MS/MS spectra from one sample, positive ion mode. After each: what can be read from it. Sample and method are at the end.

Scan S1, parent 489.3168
149.0962 100 C10H13O+
173.1327 85 C13H17+
187.1483 83 C14H19+
191.1432 80 C13H19O+
175.1483 72 C13H19+
161.1325 67 C12H17+
95.0865 63 C7H11+
107.0856 60 C8H11+
159.1167 59 C12H15+
473.3267 58
147.1171 58 C11H15+
119.0857 58 C9H11+
121.1013 54 C9H13+
133.1013 53 C10H13+
145.1012 50 C11H13+
109.1012 49 C8H13+
427.3213 49 C28H43O3+
185.1327 48 C14H17+
Call: Likely formula C29H44O6 ([M+H]+, ion C29H45O6+). tR 4.4 min.
Candidates for C29H44O6 [M+H]+, with the chance of each: CC1(C)CCC2(C(=O)O)CCC3=C(CCC4C3(C)CCC3C4(C)CC(O)C(O)C3(C)C(=O)O)C2C1 15%; none of these 85%

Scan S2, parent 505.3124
86.0965 100 C5H12N+
120.0810 37
70.0654 28 C4H8N+
159.1169 28
72.0810 26 C4H10N+
173.1324 26
145.1013 21
107.0855 19
133.1031 19 C7H14FO+
119.0857 19
121.1012 19
161.1323 18
95.0853 18 C7H11+
201.1251 18
189.1273 17 C13H17O+
171.1168 17
185.1326 15
81.0699 15 C6H9+
Call: Level 4: C28H39F3N4O | [M+H]+. tR 3.4 min.

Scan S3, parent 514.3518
514.3535 100 C31H48NO5+ precursor
95.0855 14 C7H11+
187.1486 11 C14H19+
119.0857 10 C9H11+
109.1014 10 C8H13+
159.1169 9 C12H15+
121.1013 9 C9H13+
107.0855 9 C8H11+
199.1488 9 C15H19+
173.1326 8 C13H17+
81.0701 8 C6H9+
145.1016 8 C11H13+
175.1484 8 C13H19+
185.1329 7 C14H17+
147.1171 7 C11H15+
126.0221 6
161.1346 6
189.1647 6 C14H21+
Call: Composition C31H48NO5+; not identified further. Another ion of the same compound would help confirm this. tR 4.5 min.

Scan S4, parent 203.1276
125.0963 100 C8H13O+
97.1012 81 C7H13+
107.0856 34 C8H11+
203.1280 28 C10H19O4+ precursor
83.0856 23 C6H11+
135.0807 21 C9H11O+
55.0547 19 C4H7+
153.0911 17 C9H13O2+
126.1011 12
67.0546 10 C5H7+
81.0700 10 C6H9+
93.0698 9 C7H9+
98.1047 8
69.0702 7 C5H9+
79.0550 7 C6H7+
69.0342 6 C4H5O+
138.0572 6
157.1242 5
Call: Composition C10H19O4+; not identified further. tR 3.7 min.

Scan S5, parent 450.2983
450.2963 100 C24H40N3O5+ precursor
110.0714 79 C5H8N3+
156.0768 59 C6H10N3O2+
404.2907 19 C23H38N3O3+
86.0965 14 C5H12N+
95.0603 9 C5H7N2+
81.0701 7 C6H9+
72.0810 7 C4H10N+
112.0870 7 C5H10N3+
70.0655 7 C4H8N+
136.0621 7
84.0808 7 C5H10N+
405.2933 6
136.0758 6 C8H10NO+
116.0708 6 C5H10NO2+
95.0856 5 C7H11+
120.0809 5 C8H10N+
226.0330 4
Call: Ion formula probably C24H40N3O5+. tR 3.3 min.

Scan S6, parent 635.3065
339.1335 100 C19H19N2O4+
337.1177 87
297.1225 65 C17H17N2O3+
86.0965 64 C5H12N+
462.2025 62
338.1237 57 C16H20NO7+
89.0597 43
166.0862 39 C9H12NO2+
140.0708 37 C7H10NO2+
70.0654 36 C4H8N+
371.1595 34
603.2816 34 C33H39N4O7+
463.2063 28
340.1380 26
133.0860 26
148.0758 26 C9H10NO+
72.0810 25 C4H10N+
298.1279 24
Call: Likely formula C34H42N4O8 ([M+H]+, ion C34H43N4O8+). tR 3.5 min.
Candidates for C34H42N4O8 [M+H]+, with the chance of each: CCC1=C(C)C(Cc2[nH]c(C3c4[nH]c(CC5NC(=O)C(C)=C5CCO)c(C)c4C(=O)C3C(=O)OC)c(CCC(=O)O)c2C)NC1=O (in silico) 12%; none of these 88%

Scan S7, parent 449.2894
395.2581 100 C26H35O3+
413.2675 66 C26H37O4+
137.0461 61 C4H9O5+
367.2631 38 C25H35O2+
396.2617 34
124.0395 34
199.1487 30 C15H19+
107.0856 30 C8H11+
227.1446 30 C16H19O+
377.2466 29 C26H33O2+
209.1327 28 C16H17+
95.0855 27 C7H11+
349.2523 26 C25H33O+
414.2711 26
213.1638 25 C16H21+
197.1328 23 C15H17+
119.0856 22 C9H11+
145.1014 22 C11H13+
Call: Composition C26H41O6+; not identified further. tR 4.0 min.

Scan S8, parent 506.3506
95.0855 100 C7H11+
175.1485 79 C13H19+
173.1323 77 C13H17+
133.1015 75 C10H13+
145.1015 74 C11H13+
107.0856 72 C8H11+
147.1168 72 C11H15+
159.1167 71 C12H15+
109.1013 68 C8H13+
187.1484 67 C14H19+
161.1326 67 C12H17+
81.0700 62 C6H9+
425.3037 61 C28H41O3+
119.0858 60 C9H11+
121.1014 58 C9H13+
135.1170 55 C10H15+
191.1432 52 C13H19O+
93.0699 51 C7H9+
Call: Composition C29H48NO6+; not identified further. tR 4.4 min.

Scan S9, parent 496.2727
126.0221 100 C2H8NO3S+
353.2471 34 C24H33O2+
184.0735 31
335.2363 24 C24H31O+
478.2617 24 C26H40NO5S+
208.0639 20 C7H14NO4S+
86.0965 15 C5H12N+
243.1739 14 C17H23O+
229.1586 13 C16H21O+
133.1014 11 C10H13+
354.2509 11
479.2644 11
104.1070 10
211.1484 10 C16H19+
225.1641 10 C17H21+
119.0857 9 C9H11+
123.0805 9 C8H11O+
110.0715 8
Call: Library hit: CC(CCC(=O)NCCS(=O)(=O)O)C1CCC2C3C=CC4CC(=O)CCC4(C)C3CC(O)C12C; C26H41NO6S; [M+H]+. tR 3.4 min.

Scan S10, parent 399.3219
70.0655 100 C4H8N+
381.3137 84 C22H41N2O3+
363.3009 78 C22H39N2O2+
95.0856 56 C7H11+
109.1013 52 C8H13+
81.0701 52 C6H9+
382.3182 31
121.1013 29 C9H13+
107.0857 24 C8H11+
145.1015 23 C11H13+
58.0656 22 C3H8N+
67.0546 22 C5H7+
135.1170 22 C10H15+
93.0709 20 C7H9+
364.3066 20
86.0965 19 C5H12N+
119.0859 18 C9H11+
161.1348 17
Call: Likely formula C22H42N2O4 ([M+H]+, ion C22H43N2O4+). tR 3.9 min.

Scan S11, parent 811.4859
205.0708 100 C8H13O6+
127.0391 86 C6H7O3+
145.0496 82 C6H9O4+
97.0284 68 C5H5O2+
85.0285 62 C4H5O2+
109.0285 55 C6H5O2+
95.0855 25 C7H11+
69.0338 22 C4H5O+
187.0602 21 C8H11O5+
439.3577 19 C30H47O2+
457.3674 15 C30H49O3+
135.1169 15 C10H15+
109.1012 14 C8H13+
99.0441 13 C5H7O2+
189.1666 12
175.1481 12 C13H19+
421.3475 12 C30H45O+
149.1326 12 C11H17+
Call: Likely formula C43H70O14 ([M+H]+, ion C43H71O14+). tR 4.5 min.

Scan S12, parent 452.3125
452.3123 100 C24H42N3O5+ precursor
110.0714 61 C5H8N3+
156.0768 32 C6H10N3O2+
406.3061 16 C23H40N3O3+
112.0870 7 C5H10N3+
95.0603 7 C5H7N2+
86.0965 6 C5H12N+
81.0700 4 C6H9+
407.3096 4
70.0654 4 C4H8N+
83.0605 4 C4H7N2+
95.0857 4 C7H11+
107.0855 3 C8H11+
84.0809 3 C5H10N+
109.1013 3 C8H13+
116.0705 3 C5H10NO2+
408.3214 3 C23H42N3O3+
121.1012 3 C9H13+
Call: Likely formula C24H41N3O5 ([M+H]+, ion C24H42N3O5+). Class: Carboxylic acids and derivatives. tR 3.5 min.
Candidates for C24H41N3O5 [M+H]+, with the chance of each: O=C(O)CCCCCCCCCCCCCCCCC(=O)NC(Cc1cnc[nH]1)C(=O)O (in silico) 12%; O=C(CCCCCCCC1OC1CCCCCCCCO)NC(Cc1cnc[nH]1)C(=O)O (in silico) 4%; none of these 84%

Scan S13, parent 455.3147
95.0856 100 C7H11+
173.1326 91 C13H17+
175.1484 81 C13H19+
159.1168 78 C12H15+
121.1013 76 C9H13+
107.0856 76 C8H11+
119.0857 75 C9H11+
187.1483 72 C14H19+
145.1013 71 C11H13+
133.1013 70 C10H13+
147.1171 69 C11H15+
189.1277 69 C13H17O+
81.0700 64 C6H9+
109.1013 63 C8H13+
201.1640 62 C15H21+
161.1325 61 C12H17+
191.1432 54
437.3032 49 C29H41O3+
Call: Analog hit: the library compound | C=C(C)C1CCC2(C(=O)O)CCC3(C)C(CCC4C5(C)CCC(=O)C(C)(C)C5C(O)CC43C)C12 | [M+H]+ | delta -16.0313 | -CH4. (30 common, 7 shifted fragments) That gives C29H42O4 ([M+H]+). The link is tentative. tR 4.0 min.

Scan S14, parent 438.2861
85.0285 100 C4H5O2+
438.2854 79 C24H40NO6+ precursor
123.0441 51 C7H7O2+
277.1793 38 C17H25O3+
60.0812 21 C3H10N+
142.0264 12
163.0754 8 C10H11O2+
379.2113 8 C21H31O6+
278.1831 7
144.1021 7 C7H14NO2+
95.0854 6 C7H11+
86.0965 6 C5H12N+
81.0701 5 C6H9+
107.0854 5 C8H11+
86.0318 5
109.1012 4 C8H13+
70.0655 4 C4H8N+
133.1013 4
Call: acylcarnitine; CAR 17:4;O2; C24H39NO6; [M+H]+. tR 3.8 min.

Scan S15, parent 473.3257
173.1327 100 C13H17+
159.1168 88 C12H15+
161.1325 77 C12H17+
187.1484 77 C14H19+
97.0648 74
119.0857 70 C9H11+
95.0856 70 C7H11+
175.1482 66 C13H19+
199.1484 64 C15H19+
145.1014 63 C11H13+
201.1640 62 C15H21+
107.0855 61 C8H11+
121.1013 59 C9H13+
133.1014 56 C10H13+
147.1171 54 C11H15+
109.1013 50 C8H13+
149.1327 47 C11H17+
191.1432 44 C13H19O+
Call: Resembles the [M+H]+ spectrum of ilexgeninA (CC1CCC2(C(=O)O)CCC3(C)C(=CCC4C5(C)CCC(O)C(C)(C(=O)O)C5CCC43C)C2C1(C)O, m/z 503.3367); the precursor differs by -CH2O. 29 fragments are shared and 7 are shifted. Likely C29H44O5, observed as [M+H]+. The scaffold is a hypothesis. tR 4.3 min.

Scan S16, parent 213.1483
149.1326 100 C11H17+
83.0857 66 C6H11+
69.0702 58 C5H9+
93.0699 46 C7H9+
107.0856 41 C8H11+
81.0700 36 C6H9+
167.1430 36 C11H19O+
121.1013 31 C9H13+
111.0805 28 C7H11O+
97.0649 28 C6H9O+
95.0855 24 C7H11+
55.0547 20 C4H7+
109.1013 19 C8H13+
67.0546 16 C5H7+
150.1359 16
97.1012 15 C7H13+
57.0704 14 C4H9+
71.0494 10 C4H7O+
Call: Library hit: Dodecanedioic acid; C12H22O4; [M+H-H2O]+; O=C(O)CCCCCCCCCCC(=O)O. Lipid shorthand: FA 12:1;O2. Chain isomers are possible. tR 3.9 min.

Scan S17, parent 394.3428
100.0757 100 C5H10NO+
394.3433 88 C23H44N3O2+ precursor
278.2473 12 C18H32NO+
72.0810 7 C4H10N+
101.0791 6
81.0701 6 C6H9+
377.3201 5 C23H41N2O2+
105.0701 4 C8H9+
171.1491 4 C9H19N2O+
95.0857 4 C7H11+
69.0702 4
72.0447 3
109.1015 3
121.1015 3
84.0808 3
93.0698 3
107.0856 3
119.0857 3
Call: Likely formula C23H43N3O2 ([M+H]+, ion C23H44N3O2+). tR 4.3 min.
Candidates for C23H43N3O2 [M+H]+, with the chance of each: CCCCCC=CCC=CCCCC(=O)NCCCCNCCCNC(C)=O (in silico) 15%; none of these 85%

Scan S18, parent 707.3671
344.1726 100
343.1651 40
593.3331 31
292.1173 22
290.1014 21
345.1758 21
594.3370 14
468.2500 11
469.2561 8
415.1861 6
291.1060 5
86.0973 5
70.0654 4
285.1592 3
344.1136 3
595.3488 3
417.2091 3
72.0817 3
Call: No annotation. tR 4.0 min.

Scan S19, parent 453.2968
187.1483 100 C14H19+
175.1484 45 C13H19+
173.1326 44 C13H17+
159.1169 40 C12H15+
95.0856 39 C7H11+
145.1014 35 C11H13+
119.0857 34 C9H11+
453.2989 34 C29H41O4+ precursor
121.1013 33 C9H13+
107.0856 29 C8H11+
147.1170 25 C11H15+
201.1641 25 C15H21+
133.1014 24 C10H13+
161.1325 24 C12H17+
81.0700 21 C6H9+
191.1432 20 C13H19O+
199.1484 19 C15H19+
105.0699 18 C8H9+
Call: Composition C29H41O4+; not identified further. tR 4.1 min.

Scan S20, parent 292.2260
292.2263 100 C18H30NO2+ precursor
274.2159 16 C18H28NO+
168.1019 9
151.1118 8 C10H15O+
275.2035 5
95.0855 4 C7H11+
95.0491 4 C6H7O+
81.0700 4 C6H9+
107.0855 4 C8H11+
275.2287 3
119.0857 3 C9H11+
108.0809 3 C7H10N+
67.0546 3 C5H7+
93.0709 3 C7H9+
133.1015 3 C10H13+
105.0700 3 C8H9+
109.1013 3 C8H13+
84.0809 2
Call: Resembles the [M+H-2H2O]+ spectrum of FA 18:2;O3 (m/z 293.2111); the precursor differs by +HN -O. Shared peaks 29, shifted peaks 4. Ion formula C18H30NO2+. Treat the relationship as a lead only. tR 3.4 min.

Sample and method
Organism: Mus musculus
Instrument: Q-Exactive
Preparation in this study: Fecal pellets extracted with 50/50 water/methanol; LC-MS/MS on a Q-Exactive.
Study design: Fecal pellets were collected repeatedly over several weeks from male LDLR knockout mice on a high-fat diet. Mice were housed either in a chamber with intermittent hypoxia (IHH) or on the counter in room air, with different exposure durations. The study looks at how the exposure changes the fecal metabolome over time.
Setting: In chamber
Material: feces
Cage: 2
Medium: high-fat diet
Extract: 50/50 water/methanol
Time: collection 1
Treatment: intermittent hypoxia (IHH)
Latitude and longitude as deposited: 32.84 N, 117.26 W
Genotype: LDLR knockout
Dose: 8 weeks
Project: Mouse Fecal Metabolites
